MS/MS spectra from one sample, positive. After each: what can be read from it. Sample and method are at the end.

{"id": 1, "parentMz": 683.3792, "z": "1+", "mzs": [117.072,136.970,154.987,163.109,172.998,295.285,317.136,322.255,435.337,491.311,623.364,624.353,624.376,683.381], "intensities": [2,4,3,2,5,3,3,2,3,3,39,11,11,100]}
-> [M+Na]+ of C37H56O10: 26-Deoxyactein, CC(=O)OC1CC23CC24CCC(OC2OCC(O)C(O)C2O)C(C)(C)C4CCC3C2(C)CC3OC4(CC(C)C3C12C)OCC1(C)OC14, or an isomer much like it. Estimated probability 1.00. Retention time: 200 s.
Ranked candidates for C37H56O10 [M+Na]+: 26-Deoxyactein, CC(=O)OC1CC23CC24CCC(OC2OCC(O)C(O)C2O)C(C)(C)C4CCC3C2(C)CC3OC4(CC(C)C3C12C)OCC1(C)OC14: 100%; other: 0%

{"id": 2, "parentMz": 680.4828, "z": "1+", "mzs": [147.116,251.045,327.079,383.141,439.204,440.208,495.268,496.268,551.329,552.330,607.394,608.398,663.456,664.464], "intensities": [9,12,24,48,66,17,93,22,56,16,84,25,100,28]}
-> The ion is C42H67NO4P+. Estimated probability 0.94. Retention time: 416 s.

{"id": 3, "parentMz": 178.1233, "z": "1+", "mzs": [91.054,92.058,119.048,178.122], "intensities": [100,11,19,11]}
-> The ion is C11H16NO+. Estimated probability 0.99. Retention time: 470 s.
Ranked candidates for C11H16NO [M]+: (2-formylphenyl)methyl-trimethylazanium, C[N+](C)(C)Cc1ccccc1C=O: 21%; (4-formylphenyl)methyl-trimethylazanium, C[N+](C)(C)Cc1ccc(C=O)cc1: 21%; trimethyl-(2-oxo-1-phenylethyl)azanium, C[N+](C)(C)C(C=O)c1ccccc1: 5%; trimethyl(phenacyl)azanium, C[N+](C)(C)CC(=O)c1ccccc1: 5%; other: 48%

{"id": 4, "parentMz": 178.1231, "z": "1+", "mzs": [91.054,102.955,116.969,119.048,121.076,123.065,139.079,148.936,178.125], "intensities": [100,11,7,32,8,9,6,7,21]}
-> The ion is C11H16NO+. Estimated probability 0.96. Retention time: 309 s.

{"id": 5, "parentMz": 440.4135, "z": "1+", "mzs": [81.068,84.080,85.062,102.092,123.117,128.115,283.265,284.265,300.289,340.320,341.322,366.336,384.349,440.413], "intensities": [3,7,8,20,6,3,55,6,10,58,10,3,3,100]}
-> Likely formula C27H53NO3 ([M+H]+, ion C27H54NO3+). Estimated probability 0.94. Retention time: 244 s.
Ranked candidates for C27H53NO3 [M+H]+: CCCCCCCCCCCCCCCC(=O)OCCN1C(C)(C)CC(O)CC1(C)C (in silico): 20%; other: 80%

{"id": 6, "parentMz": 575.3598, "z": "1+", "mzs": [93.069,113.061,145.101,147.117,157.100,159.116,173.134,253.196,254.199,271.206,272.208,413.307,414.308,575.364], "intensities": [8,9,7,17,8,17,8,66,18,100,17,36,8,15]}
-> The ion is C33H51O8+. Estimated probability 1.00. Retention time: 183 s.

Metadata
Mass spectrometer: Maxis II HD Bruker q-TOF
Run details: run type: standard
Project: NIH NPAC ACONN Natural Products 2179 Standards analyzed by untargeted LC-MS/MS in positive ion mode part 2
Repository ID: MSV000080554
